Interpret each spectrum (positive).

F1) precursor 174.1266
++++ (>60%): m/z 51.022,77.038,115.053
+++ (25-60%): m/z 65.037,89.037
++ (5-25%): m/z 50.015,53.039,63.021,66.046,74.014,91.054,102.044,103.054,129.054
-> Level 3: C12H15N | [M+H]+ | 2,2,4-Trimethyl-1,2-dihydroquinoline or isomer | C1(C)=CC(C)(C)Nc2ccccc21. Class: Quinolines and derivatives. Retention time: 2.5 min.
Fragment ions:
  51.022 = C4H3+
  53.039 = C4H5+
  63.021 = C5H3+
  65.037 = C5H5+
  77.038 = C6H5+
  89.037 = C7H5+
  91.054 = C7H7+
  103.054 = C8H7+
  115.053 = C9H7+

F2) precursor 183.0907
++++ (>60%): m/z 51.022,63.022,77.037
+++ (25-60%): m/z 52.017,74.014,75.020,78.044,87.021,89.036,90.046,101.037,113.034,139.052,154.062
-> C12H11N2+; most likely C12H10N2 as [M+H]+. No structure assigned. Retention time: 1.8 min.
Chance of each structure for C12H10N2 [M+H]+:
  0.07 5,10-dihydrophenazine, c1ccc2c(c1)Nc1ccccc1N2
  0.05 9H-carbazol-3-amine, Nc1ccc2[nH]c3ccccc3c2c1
  0.88 other
Fragment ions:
  51.022 = C4H3+
  52.017 = C3H2N+
  63.022 = C5H3+
  77.037 = C6H5+
  101.037 = C8H5+
  139.052 = C11H7+

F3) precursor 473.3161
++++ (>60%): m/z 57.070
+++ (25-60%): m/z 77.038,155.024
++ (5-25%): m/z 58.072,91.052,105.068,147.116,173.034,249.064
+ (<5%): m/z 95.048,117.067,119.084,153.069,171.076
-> Ion formula C29H46O3P+; adduct and structure open. Class: Benzene and substituted derivatives. Retention time: 3.2 min.
Fragment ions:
  57.070 = C4H9+
  77.038 = C6H5+
  91.052 = C7H7+
  119.084 = C9H11+
  147.116 = C11H15+
  153.069 = C12H9+
  173.034 = C7H10O3P+

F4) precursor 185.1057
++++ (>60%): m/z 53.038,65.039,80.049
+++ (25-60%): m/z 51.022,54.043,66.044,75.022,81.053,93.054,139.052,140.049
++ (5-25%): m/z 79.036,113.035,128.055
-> C12H13N2+; most likely C12H12N2 as [M+H]+. No structure assigned. Retention time: 1.9 min.
Fragment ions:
  51.022 = C4H3+
  53.038 = C4H5+
  65.039 = C5H5+
  80.049 = C5H6N+
  140.049 = C10H6N+

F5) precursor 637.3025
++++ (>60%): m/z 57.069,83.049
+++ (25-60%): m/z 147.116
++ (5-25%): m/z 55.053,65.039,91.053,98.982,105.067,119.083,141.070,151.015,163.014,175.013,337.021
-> Formula only (level 4): C23H46N6O13, [M+Na]+. Retention time: 2.9 min.
Fragment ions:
  55.053 = C4H7+
  57.069 = C4H9+
  65.039 = C5H5+
  83.049 = C5H7O+
  141.070 = C11H9+
  147.116 = C11H15+

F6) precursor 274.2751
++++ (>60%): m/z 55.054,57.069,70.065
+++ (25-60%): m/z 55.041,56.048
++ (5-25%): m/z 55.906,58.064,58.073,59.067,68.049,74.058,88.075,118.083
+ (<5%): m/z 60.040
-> Level 3: C16H35NO2 | [M+H]+ | Lauryldiethanolamine or isomer | CCCCCCCCCCCCN(CCO)CCO The spectrum does not place double bonds or branches. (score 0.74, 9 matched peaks). Retention time: 2.0 min.
Fragment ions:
  55.054 = C4H7+
  56.048 = C3H6N+
  57.069 = C4H9+
  58.064 = C3H8N+
  68.049 = C4H6N+
  70.065 = C4H8N+
  74.058 = C3H8NO+
  88.075 = C4H10NO+

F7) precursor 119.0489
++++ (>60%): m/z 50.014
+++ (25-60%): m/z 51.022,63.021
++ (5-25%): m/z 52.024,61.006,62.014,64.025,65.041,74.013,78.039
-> C8H7O+; most likely C8H6O as [M+H]+. No structure assigned. Retention time: 2.3 min.
Fragment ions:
  51.022 = C4H3+

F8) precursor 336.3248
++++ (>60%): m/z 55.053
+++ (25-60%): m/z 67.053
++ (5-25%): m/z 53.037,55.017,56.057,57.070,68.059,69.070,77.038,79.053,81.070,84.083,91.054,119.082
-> Ion formula C22H42NO+; adduct and structure open. Retention time: 2.9 min.
Fragment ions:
  53.037 = C4H5+
  55.017 = C3H3O+
  55.053 = C4H7+
  57.070 = C4H9+
  67.053 = C5H7+
  69.070 = C5H9+
  77.038 = C6H5+
  79.053 = C6H7+
  81.070 = C6H9+
  91.054 = C7H7+

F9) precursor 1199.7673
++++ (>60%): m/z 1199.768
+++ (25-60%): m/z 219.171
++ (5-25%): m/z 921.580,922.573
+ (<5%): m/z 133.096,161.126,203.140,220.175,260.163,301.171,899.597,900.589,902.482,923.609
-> C73H108O12, seen as [M+Na]+; assigned to Antioxidant 1010, CC(C)(C)c1cc(CCC(=O)OCC(COC(=O)CCc2cc(C(C)(C)C)c(O)c(C(C)(C)C)c2)(COC(=O)CCc2cc(C(C)(C)C)c(O)c(C(C)(C)C)c2)COC(=O)CCc2cc(C(C)(C)C)c(O)c(C(C)(C)C)c2)cc(C(C)(C)C)c1O. Retention time: 3.4 min.
Chance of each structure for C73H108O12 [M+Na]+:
  0.90 Antioxidant 1010, CC(C)(C)c1cc(CCC(=O)OCC(COC(=O)CCc2cc(C(C)(C)C)c(O)c(C(C)(C)C)c2)(COC(=O)CCc2cc(C(C)(C)C)c(O)c(C(C)(C)C)c2)COC(=O)CCc2cc(C(C)(C)C)c(O)c(C(C)(C)C)c2)cc(C(C)(C)C)c1O
  0.10 other
Fragment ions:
  219.171 = C13H24NaO+
  1199.768 = C73H108NaO12+ precursor

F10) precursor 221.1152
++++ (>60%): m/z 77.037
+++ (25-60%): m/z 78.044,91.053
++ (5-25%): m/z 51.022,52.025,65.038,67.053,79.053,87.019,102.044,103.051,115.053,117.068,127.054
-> C13H17O3+; most likely C13H16O3 as [M+H]+. No structure assigned. Retention time: 2.5 min.
Fragment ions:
  51.022 = C4H3+
  65.038 = C5H5+
  67.053 = C5H7+
  77.037 = C6H5+
  79.053 = C6H7+
  91.053 = C7H7+
  115.053 = C9H7+
  127.054 = C10H7+

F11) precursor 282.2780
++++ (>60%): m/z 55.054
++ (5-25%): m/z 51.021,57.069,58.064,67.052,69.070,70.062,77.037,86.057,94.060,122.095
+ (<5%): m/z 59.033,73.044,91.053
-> Ion formula C18H36NO+; adduct and structure open. Class: Fatty Acyls. Retention time: 3.0 min.
Fragment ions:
  55.054 = C4H7+
  57.069 = C4H9+
  58.064 = C3H8N+
  69.070 = C5H9+
  77.037 = C6H5+
  91.053 = C7H7+
  122.095 = C8H12N+

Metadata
Source: Antarctic bacteria
Instrument: Agilent QTOF
Study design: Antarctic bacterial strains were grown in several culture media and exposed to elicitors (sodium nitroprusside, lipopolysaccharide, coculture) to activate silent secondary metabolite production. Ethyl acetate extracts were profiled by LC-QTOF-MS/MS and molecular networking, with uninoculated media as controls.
Treatment: sodium nitroprusside (SNP)
Medium: ES
Title: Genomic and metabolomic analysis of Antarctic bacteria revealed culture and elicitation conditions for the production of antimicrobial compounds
